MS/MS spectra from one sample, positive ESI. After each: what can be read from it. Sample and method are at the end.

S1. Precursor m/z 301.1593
- 301.160 / 12 C22H21O+ precursor
- 223.112 / 100 C16H15O+
- 145.065 / 4
Result: C22H21O+; most likely C22H20O as [M+H]+. No structure assigned. (p = 0.93). Elutes at 6.6 min.

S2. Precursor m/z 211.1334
- 211.134 / 100 C12H19O3+ precursor
- 193.123 / 15 C12H17O2+
- 184.042 / 2
- 175.113 / 4 C12H15O+
- 165.128 / 2 C11H17O+
- 147.117 / 6 C11H15+
- 141.092 / 3 C8H13O2+
- 127.076 / 13 C7H11O2+
- 111.044 / 7 C6H7O2+
- 109.065 / 2 C7H9O+
Result: C12H19O3+; most likely C12H18O3 as [M+H]+. No structure assigned. (p = 0.90). Elutes at 3.6 min.
Candidates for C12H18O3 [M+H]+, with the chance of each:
  Jasmonic acid, CCC=CCC1C(=O)CCC1CC(=O)O: 0.36
  not listed: 0.64

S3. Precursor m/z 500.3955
- 500.394 / 2 C28H54NO6+ precursor
- 290.197 / 100 C14H28NO5+
- 255.233 / 61 C16H31O2+
- 208.119 / 4
- 184.134 / 68 C10H18NO2+
- 102.055 / 7 C4H8NO2+
Result: Best ion formula, uncertain: C28H54NO6+. (p = 0.85). Elutes at 10.1 min.

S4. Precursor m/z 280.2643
- 280.264 / 100 C18H34NO+ precursor
- 263.238 / 27 C18H31O+
- 253.891 / 5
- 245.228 / 9 C18H29+
- 163.138 / 5
- 125.061 / 5
- 96.905 / 5
- 90.892 / 5
Result: The ion is C18H34NO+. (p = 0.98). Elutes at 0.7 min.

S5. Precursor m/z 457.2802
- 439.271 / 5 C24H39O7+
- 339.182 / 10 C18H27O6+
- 229.144 / 52 C12H21O4+
- 211.134 / 86 C12H19O3+
- 193.123 / 11 C12H17O2+
- 147.066 / 24 C6H11O4+
- 141.092 / 19 C8H13O2+
- 129.055 / 100 C6H9O3+
- 111.044 / 80 C6H7O2+
- 101.060 / 25 C5H9O2+
Result: Best ion formula, uncertain: C24H41O8+. (p = 0.82). Elutes at 5.0 min.

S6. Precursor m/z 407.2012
- 407.201 / 100 C29H27O2+ precursor
- 329.154 / 7 C23H21O2+
- 303.139 / 46 C21H19O2+
- 251.107 / 6 C17H15O2+
- 225.092 / 2
- 105.070 / 48 C8H9+
- 105.034 / 77 C7H5O+
Result: The ion is C29H27O2+. Likely class: Benzene and substituted derivatives. (p = 0.98). Elutes at 6.7 min.

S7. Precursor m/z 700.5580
- 221.139 / 3
- 177.113 / 29 C8H17O4+
- 133.086 / 100 C6H13O3+
- 131.071 / 4 C6H11O3+
- 125.133 / 3
- 117.091 / 11 C6H13O2+
- 113.132 / 2
- 111.117 / 6 C8H15+
- 99.117 / 3
- 97.101 / 8 C7H13+
Result: C36H78NO11+; most likely C36H74O11 as [M+NH4]+. No structure assigned. Likely class: Organooxygen compounds. (p = 0.99). Elutes at 10.2 min.
Candidates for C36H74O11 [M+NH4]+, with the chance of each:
  CCCCCCCCCCCCCCCCOCCOCCOCCOCCOCCOCCOCCOCCOCCOCCO: 0.50
  not listed: 0.50

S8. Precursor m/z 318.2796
- 219.175 / 100 C15H23O+
- 100.112 / 10 C6H14N+
Result: The ion is C21H36NO+. (p = 0.99). Elutes at 5.3 min.

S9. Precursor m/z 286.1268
- 286.127 / 55 C17H20NOS+ precursor
- 213.074 / 3
- 208.080 / 13 C11H14NOS+
- 182.064 / 79 C9H12NOS+
- 105.070 / 100 C8H9+
Result: C17H20NOS+; most likely C17H19NOS as [M+H]+. No structure assigned. Likely class: Benzene and substituted derivatives. (p = 0.94). Elutes at 5.3 min.

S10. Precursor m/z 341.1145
- 341.115 / 39 C19H21N2S2+ precursor
- 259.037 / 100 C13H11N2S2+
- 206.101 / 7 C12H16NS+
- 175.136 / 17 C12H17N+•
Result: C19H21N2S2+; most likely C19H20N2S2 as [M+H]+. No structure assigned. Likely class: Benzothiazoles. (p = 0.98). Elutes at 9.1 min.
Candidates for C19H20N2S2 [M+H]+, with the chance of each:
  c1ccc2sc(Sc3ccc(NC4CCCCC4)cc3)nc2c1 (in silico): 0.16
  not listed: 0.84

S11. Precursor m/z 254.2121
- 254.213 / 35 C15H28NO2+ precursor
- 155.107 / 100 C9H15O2+
- 137.097 / 8 C9H13O+
- 119.086 / 3
- 109.101 / 2
- 100.112 / 61 C6H14N+
- 95.086 / 5 C7H11+
Result: The ion is C15H28NO2+. (p = 0.99). Elutes at 4.5 min.

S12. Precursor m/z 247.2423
- 247.243 / 100 C18H31+ precursor
- 177.164 / 3 C13H21+
- 163.149 / 5 C12H19+
- 149.133 / 9 C11H17+
- 135.117 / 16 C10H15+
- 124.087 / 3
- 121.101 / 19 C9H13+
- 109.101 / 3 C8H13+
- 107.086 / 5 C8H11+
- 95.086 / 4 C7H11+
Result: The ion is C18H31+. (p = 1.00). Elutes at 10.9 min.

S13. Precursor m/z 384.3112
- 227.201 / 12 C14H27O2+
- 202.144 / 100 C10H20NO3+
- 184.134 / 22 C10H18NO2+
- 120.066 / 7 C4H10NO3+
- 102.055 / 4 C4H8NO2+
Result: The ion is C22H42NO4+. (p = 0.98). Elutes at 9.1 min.

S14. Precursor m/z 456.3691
- 255.233 / 94 C16H31O2+
- 246.171 / 100 C12H24NO4+
- 184.134 / 43 C10H18NO2+
- 164.092 / 3
- 102.055 / 5 C4H8NO2+
Result: Best ion formula, uncertain: C26H50NO5+. (p = 0.63). Elutes at 10.6 min.

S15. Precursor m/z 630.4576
- 613.433 / 100 C34H61O9+
- 569.406 / 10 C32H57O8+
- 513.344 / 15 C28H49O8+
- 339.254 / 18 C20H35O4+
- 301.202 / 33 C16H29O5+
- 295.228 / 13 C18H31O3+
- 277.218 / 5 C18H29O2+
- 257.176 / 76 C14H25O4+
- 231.160 / 19 C12H23O4+
- 213.149 / 9 C12H21O3+
Result: Best formula C34H60O9 as [M+NH4]+; not identified further. Elutes at 8.5 min.

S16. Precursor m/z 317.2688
- 317.265 / 5
- 281.248 / 100 C18H33O2+
- 255.233 / 39 C16H31O2+
- 247.149 / 9
- 239.108 / 5
- 233.133 / 2
- 135.117 / 2
- 125.095 / 2
- 111.117 / 3
- 97.101 / 3
Result: C18H37O4+; most likely C18H36O4 as [M+H]+. No structure assigned. Likely class: Fatty Acyls. (p = 0.98). Elutes at 8.6 min.
Candidates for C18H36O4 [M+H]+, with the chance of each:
  9,10-Dihydroxystearic acid, CCCCCCCCC(O)C(O)CCCCCCCC(=O)O: 0.16
  2-hydroxyethyl 10-hydroxyhexadecanoate, CCCCCCC(O)CCCCCCCCC(=O)OCCO: 0.09
  O=C(CCCCCCCCCCCCCCCO)OCCO (in silico): 0.04
  not listed: 0.71

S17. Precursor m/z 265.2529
- 265.253 / 100 C18H33O+ precursor
- 247.243 / 23 C18H31+
- 149.133 / 7 C11H17+
- 135.117 / 11 C10H15+
- 121.101 / 10 C9H13+
- 111.117 / 8 C8H15+
- 111.081 / 7 C7H11O+
- 109.101 / 8 C8H13+
- 97.101 / 12 C7H13+
- 95.086 / 10 C7H11+
Result: The ion is C18H33O+. Likely class: Fatty Acyls. (p = 1.00). Elutes at 10.8 min.

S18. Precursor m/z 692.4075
- 675.380 / 12 C30H59O16+
- 305.160 / 8 C14H25O7+
- 199.097 / 8 C10H15O4+
- 177.112 / 33 C8H17O4+
- 173.081 / 11 C8H13O4+
- 155.071 / 28 C8H11O3+
- 133.086 / 100 C6H13O3+
- 131.070 / 11 C6H11O3+
- 111.044 / 17 C6H7O2+
- 99.044 / 22 C5H7O2+
Result: Best ion formula, uncertain: C30H62NO16+. (p = 0.52). Elutes at 2.3 min.

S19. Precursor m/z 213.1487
- 213.148 / 10 C12H21O3+ precursor
- 167.143 / 39 C11H19O+
- 159.117 / 15 C12H15+
- 149.133 / 100 C11H17+
- 111.080 / 15 C7H11O+
- 109.101 / 12 C8H13+
- 107.086 / 11 C8H11+
- 97.065 / 15 C6H9O+
- 95.086 / 12 C7H11+
- 93.070 / 14 C7H9+
Result: The ion is C12H21O3+. (p = 1.00). Elutes at 7.0 min.

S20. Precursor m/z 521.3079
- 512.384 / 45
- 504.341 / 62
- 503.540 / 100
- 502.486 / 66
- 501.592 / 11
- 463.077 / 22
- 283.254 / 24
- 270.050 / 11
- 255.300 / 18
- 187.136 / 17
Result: Unknown. Elutes at 8.2 min.

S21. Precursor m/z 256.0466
- 256.047 / 40 C11H14NO2S2+ precursor
- 194.010 / 100 C9H8NS2+
- 167.994 / 2
Result: C11H14NO2S2+; most likely C11H13NO2S2 as [M+H]+. No structure assigned. (p = 0.99). Elutes at 3.2 min.
Candidates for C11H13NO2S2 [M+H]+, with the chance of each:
  2-[2-(1,3-benzothiazol-2-ylsulfanyl)ethoxy]ethanol, OCCOCCSc1nc2ccccc2s1: 0.48
  not listed: 0.52

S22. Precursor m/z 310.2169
- 310.217 / 29 C21H28NO+ precursor
- 211.113 / 100 C15H15O+
- 133.065 / 18 C9H9O+
- 100.112 / 22 C6H14N+
Result: C21H28NO+; most likely C21H27NO as [M+H]+. No structure assigned. (p = 0.95). Elutes at 7.4 min.

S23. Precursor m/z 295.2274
- 295.228 / 100 C18H31O3+ precursor
- 277.217 / 43 C18H29O2+
- 259.206 / 8 C18H27O+
- 231.160 / 16
- 213.149 / 9 C12H21O3+
- 167.143 / 8 C11H19O+
- 149.133 / 13 C11H17+
- 135.117 / 4 C10H15+
- 121.101 / 5 C9H13+
- 107.086 / 5 C8H11+
Result: The ion is C18H31O3+. (p = 1.00). Elutes at 7.0 min.

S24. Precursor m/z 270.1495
- 270.151 / 5 C17H20NO2+ precursor
- 192.103 / 18 C11H14NO2+
- 166.087 / 83 C9H12NO2+
- 105.070 / 100 C8H9+
Result: C17H20NO2+; most likely C17H19NO2 as [M+H]+. No structure assigned. (p = 0.93). Elutes at 4.9 min.

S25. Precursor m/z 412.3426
- 255.233 / 11 C16H31O2+
- 202.144 / 100 C10H20NO3+
- 184.134 / 19 C10H18NO2+
- 120.066 / 7 C4H10NO3+
- 102.055 / 4
Result: The ion is C24H46NO4+. (p = 0.91). Elutes at 11.1 min.

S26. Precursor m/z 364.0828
- 364.084 / 100 C21H18NOS2+ precursor
- 286.037 / 13 C15H12NOS2+
- 260.021 / 14 C13H10NOS2+
- 197.097 / 1 C14H13O+
- 169.102 / 1
- 167.994 / 1 C7H6NS2+
- 166.986 / 2
- 119.050 / 1
- 105.070 / 23 C8H9+
- 103.055 / 1
Result: C21H18NOS2+; most likely C21H17NOS2 as [M+H]+. No structure assigned. Likely class: Benzothiazoles. (p = 0.98). Elutes at 7.3 min.

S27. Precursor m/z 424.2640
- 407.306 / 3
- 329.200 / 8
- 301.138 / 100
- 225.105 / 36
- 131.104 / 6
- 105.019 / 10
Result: No annotation. Elutes at 10.7 min.

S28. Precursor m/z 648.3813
- 631.355 / 17 C28H55O15+
- 305.160 / 10 C14H25O7+
- 199.097 / 10 C10H15O4+
- 177.113 / 34 C8H17O4+
- 173.081 / 12 C8H13O4+
- 155.071 / 30 C8H11O3+
- 133.086 / 100 C6H13O3+
- 131.071 / 11 C6H11O3+
- 111.044 / 17 C6H7O2+
- 99.044 / 23 C5H7O2+
Result: C28H58NO15+; most likely C28H54O15 as [M+NH4]+. No structure assigned. (p = 0.78). Elutes at 2.3 min.

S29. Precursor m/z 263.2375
- 263.238 / 100 C18H31O+ precursor
- 245.227 / 19 C18H29+
- 165.164 / 8 C12H21+
- 161.133 / 3 C12H17+
- 151.149 / 4 C11H19+
- 133.102 / 4 C10H13+
- 123.117 / 5 C9H15+
- 121.101 / 3 C9H13+
- 109.101 / 9 C8H13+
- 95.086 / 7 C7H11+
Result: The ion is C18H31O+. Likely class: Fatty Acyls. (p = 1.00). Elutes at 9.4 min.

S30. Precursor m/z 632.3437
- 449.255 / 35 C25H37O7+
- 405.228 / 3
- 239.165 / 5 C14H23O3+
- 149.060 / 100 C9H9O2+
- 105.034 / 73 C7H5O+
- 103.039 / 5 C4H7O3+
Result: C34H50NO10+; most likely C34H46O10 as [M+NH4]+. No structure assigned. Likely class: Benzene and substituted derivatives. (p = 0.95). Elutes at 6.2 min.
Candidates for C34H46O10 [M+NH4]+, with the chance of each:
  O=C(CCCCCCCCCCC(=O)OCCOCCOC(=O)c1ccccc1)OCCOCCOC(=O)c1ccccc1 (in silico): 0.21
  not listed: 0.79

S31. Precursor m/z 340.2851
- 322.277 / 3
- 308.258 / 2
- 306.281 / 3
- 295.210 / 3
- 158.118 / 100 C8H16NO2+
- 109.101 / 2
- 95.086 / 2
Result: C20H38NO3+; most likely C20H37NO3 as [M+H]+. No structure assigned. Likely class: Carboxylic acids and derivatives. (p = 0.90). Elutes at 8.8 min.
Candidates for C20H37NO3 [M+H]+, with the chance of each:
  2-(dodecanoylamino)oct-2-enoic acid, CCCCCC=C(NC(=O)CCCCCCCCCCC)C(=O)O: 0.26
  not listed: 0.74

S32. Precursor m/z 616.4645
- 233.175 / 9 C12H25O4+
- 227.201 / 6 C14H27O2+
- 175.134 / 29 C9H19O3+
- 171.138 / 4
- 117.091 / 100 C6H13O2+
- 115.075 / 10 C6H11O2+
- 99.081 / 4
Result: [M+NH4]+ of C30H62O11: PPG (10), CC(O)COC(C)COC(C)COC(C)COC(C)COC(C)COC(C)COC(C)COC(C)COC(C)CO, or an isomer much like it. Likely class: Organooxygen compounds. (p = 0.92). Elutes at 3.8 min.
Candidates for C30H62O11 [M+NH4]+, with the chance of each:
  PPG (10), CC(O)COC(C)COC(C)COC(C)COC(C)COC(C)COC(C)COC(C)COC(C)COC(C)CO: 0.47
  CC(O)COC(C)COC(C)COC(C)COC(C)COCC(C)OCC(C)OCC(C)OCC(C)OCC(C)O: 0.10
  not listed: 0.43

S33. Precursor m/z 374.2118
- 296.165 / 5 C19H22NO2+
- 270.150 / 51 C17H20NO2+
- 192.103 / 3
- 166.087 / 41 C9H12NO2+
- 105.070 / 100 C8H9+
Result: The ion is C25H28NO2+. (p = 0.98). Elutes at 6.8 min.

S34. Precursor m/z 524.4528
- 507.427 / 5 C28H59O7+
- 313.311 / 4
- 283.176 / 16 C12H27O7+
- 239.150 / 5 C10H23O6+
- 195.123 / 6 C8H19O5+
- 177.113 / 29
- 133.086 / 100
- 117.091 / 5 C6H13O2+
- 111.117 / 5 C8H15+
- 97.101 / 7 C7H13+
Result: C28H62NO7+; most likely C28H58O7 as [M+NH4]+. No structure assigned. Likely class: Organooxygen compounds. (p = 0.98). Elutes at 11.1 min.
Candidates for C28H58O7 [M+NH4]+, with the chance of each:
  CCCCCCCCCCCCCCCCOCCOCCOCCOCCOCCOCCO: 0.47
  not listed: 0.53

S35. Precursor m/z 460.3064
- 327.233 / 54 C22H31O2+
- 265.197 / 3
- 255.212 / 18 C19H27+
- 185.133 / 6 C14H17+
- 178.108 / 8 C7H16NO4+
- 173.133 / 100 C13H17+
- 159.117 / 2
- 141.091 / 2
- 116.071 / 35 C5H10NO2+
Result: C27H42NO5+; most likely C27H41NO5 as [M+H]+. No structure assigned. Likely class: Prenol lipids. (p = 0.91). Elutes at 7.9 min.

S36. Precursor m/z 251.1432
- 251.143 / 100 C18H19O+ precursor
- 173.097 / 1
- 153.070 / 1 C12H9+
- 105.070 / 31 C8H9+
Result: The ion is C18H19O+. (p = 0.98). Elutes at 8.6 min.

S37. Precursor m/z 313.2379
- 313.242 / 4 C18H33O4+ precursor
- 295.228 / 50 C18H31O3+
- 277.217 / 22 C18H29O2+
- 231.160 / 100 C12H23O4+
- 213.149 / 54 C12H21O3+
- 195.139 / 6 C12H19O2+
- 177.128 / 5
- 167.144 / 26 C11H19O+
- 159.117 / 5 C12H15+
- 149.133 / 25 C11H17+
Result: The ion is C18H33O4+. (p = 1.00). Elutes at 6.9 min.
Candidates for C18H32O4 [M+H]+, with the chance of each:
  C=CCCCCOC(=O)CCCCCCCCCCC(=O)O (in silico): 0.07
  1,8-dioxacycloicosane-9,20-dione, O=C1CCCCCCCCCCC(=O)OCCCCCCO1: 0.05
  not listed: 0.88

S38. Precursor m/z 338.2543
- 320.201 / 2
- 256.264 / 4
- 209.103 / 7 C8H17O6+
- 133.086 / 18 C6H13O3+
- 117.091 / 3
- 103.039 / 100 C4H7O3+
Result: C16H36NO6+; most likely C16H32O6 as [M+NH4]+. No structure assigned. Likely class: Carboxylic acids and derivatives. (p = 0.98). Elutes at 5.8 min.

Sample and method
Species: Homo sapiens
Instrument: LTQ Orbitrap Velos
Study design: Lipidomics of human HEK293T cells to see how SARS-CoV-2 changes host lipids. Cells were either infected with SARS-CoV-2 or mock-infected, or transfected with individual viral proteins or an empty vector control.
Material: cells
Strain: HEK293T-ACE2
Treatment: mock infection
Study: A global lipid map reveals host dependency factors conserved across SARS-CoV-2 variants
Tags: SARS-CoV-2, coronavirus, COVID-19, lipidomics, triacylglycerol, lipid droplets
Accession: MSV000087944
